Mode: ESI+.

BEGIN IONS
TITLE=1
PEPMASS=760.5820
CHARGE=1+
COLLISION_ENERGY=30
184.074 999 C5H15NO4P+
86.097 447 C5H12N+
125.000 226 C2H6O4P+
60.082 73 C3H10N+
END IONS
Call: [M+H]+ of PC 34:1, C42H82NO8P (rule-based lipid annotation). Sum composition; the individual chains are not resolved. Observed at 13.9 min.

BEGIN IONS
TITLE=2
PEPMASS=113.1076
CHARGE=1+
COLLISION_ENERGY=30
58.066 999 C3H8N+
113.108 635 precursor
79.055 233
96.081 188 C6H10N+
69.071 170 C5H9+
85.077 127 C4H9N2+
72.082 119 C4H10N+
97.065 37
67.055 34
END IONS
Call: Likely formula C6H12N2 ([M+H]+, ion C6H13N2+). (p = 0.73). Observed at 13.9 min.

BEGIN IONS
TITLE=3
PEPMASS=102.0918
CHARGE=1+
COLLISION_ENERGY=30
74.097 999 C4H12N+
102.092 686 precursor
58.066 340 C3H8N+
72.081 179 C4H10N+
74.061 147 C3H8NO+
59.074 114
60.045 53 C2H6NO+
END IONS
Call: Ion formula C5H12NO+; adduct and structure open. (p = 0.94). Observed at 13.9 min.

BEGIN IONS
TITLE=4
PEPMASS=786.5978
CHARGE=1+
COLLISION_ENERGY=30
184.073 999 C5H15NO4P+
86.097 458 C5H12N+
125.000 204 C2H6O4P+
60.082 79 C3H10N+
END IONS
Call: Lipid: PC 36:2 (C44H84NO8P, [M+H]+). Observed at 13.8 min.

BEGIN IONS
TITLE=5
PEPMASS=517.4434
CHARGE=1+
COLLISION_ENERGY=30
517.443 999 precursor
95.086 799 C7H11+
81.071 688 C6H9+
109.102 467 C8H13+
69.071 455 C5H9+
83.086 336 C6H11+
67.055 310 C5H7+
107.086 290 C8H11+
57.071 284 C4H9+
93.070 274 C7H9+
END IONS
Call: Level 4: C34H60OS | [M+H]+. Observed at 13.9 min.

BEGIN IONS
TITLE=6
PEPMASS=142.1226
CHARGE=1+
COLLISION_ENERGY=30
60.045 999 C2H6NO+
83.086 677 C6H11+
142.123 340 precursor
65.076 105
END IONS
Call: Ion formula C8H16NO+; adduct and structure open. (p = 0.98). Observed at 13.9 min.
Chance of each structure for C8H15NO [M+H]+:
47% N-Cyclohexylacetamide, CC(=O)NC1CCCCC1
53% not listed

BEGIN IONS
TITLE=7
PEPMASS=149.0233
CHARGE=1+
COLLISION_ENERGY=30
149.023 999 precursor
121.029 444 C7H5O2+
109.011 318
65.039 152 C5H5+
93.034 31 C6H5O+
END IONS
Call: Ion formula C8H5O3+; adduct and structure open. May be an in-source fragment. (p = 1.00). Observed at 13.9 min.

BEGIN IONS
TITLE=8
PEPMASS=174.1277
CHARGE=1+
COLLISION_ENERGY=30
174.128 999 precursor
132.081 445 C9H10N+
159.104 129 C11H13N+•
118.066 116 C8H8N+
145.089 90 C10H11N+•
158.097 70 C11H12N+
144.081 63 C10H10N+
131.073 38
106.065 23
146.096 21
END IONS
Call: [M+H]+ of 2,2,4-Trimethyl-1,2-dihydroquinoline (C12H15N); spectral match. CC1=CC(C)(C)Nc2ccccc21. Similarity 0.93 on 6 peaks. Observed at 13.9 min.

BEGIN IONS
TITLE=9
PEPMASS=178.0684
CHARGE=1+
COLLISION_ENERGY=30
178.069 999 precursor
163.045 232 C9H9NS+•
136.022 102 C7H6NS+
164.975 37
110.979 20
END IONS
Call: Likely formula C10H11NS ([M+H]+, ion C10H12NS+). (p = 0.95). Observed at 13.9 min.
Chance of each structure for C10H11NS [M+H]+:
7% 2-propan-2-yl-1,3-benzothiazole, CC(C)c1nc2ccccc2s1
4% 2-propan-2-ylthieno[2,3-b]pyridine, CC(C)c1cc2cccnc2s1
89% not listed

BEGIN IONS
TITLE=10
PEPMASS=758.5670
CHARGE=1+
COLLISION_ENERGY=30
184.074 999 C5H15NO4P+
86.097 425 C5H12N+
125.000 198 C2H6O4P+
60.082 72 C3H10N+
73.048 55
END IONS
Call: Fragments are those of a phosphatidylcholine. Mass fits PC 34:2, C42H80NO8P, as [M+H]+. Observed at 13.9 min.

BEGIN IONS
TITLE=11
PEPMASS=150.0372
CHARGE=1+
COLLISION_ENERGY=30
150.037 999 precursor
109.011 121 C6H5S+
65.039 7 C5H5+
END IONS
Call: Ion formula C8H8NS+; adduct and structure open. Class: Benzothiazoles. (p = 1.00). Observed at 13.9 min.

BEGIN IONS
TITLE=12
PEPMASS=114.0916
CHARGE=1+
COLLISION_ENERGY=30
114.092 999 precursor
79.055 127 C6H7+
96.081 78 C6H10N+
69.071 65 C5H9+
58.066 39 C3H8N+
97.065 15 C6H9O+
112.106 6
55.055 6 C4H7+
END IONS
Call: Ion formula C6H12NO+; adduct and structure open. (p = 1.00). Observed at 14.0 min.

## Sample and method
Species: Homo sapiens
Acquired on: Thermo Q Exactive Orbitrap
Treatment: normoxia (control)
Material: cultured cells
Strain: T24 bladder cancer cell line
Time: 24 h
Method: positive mode, reversed phase
Sample: sample source: T24 cells
Project: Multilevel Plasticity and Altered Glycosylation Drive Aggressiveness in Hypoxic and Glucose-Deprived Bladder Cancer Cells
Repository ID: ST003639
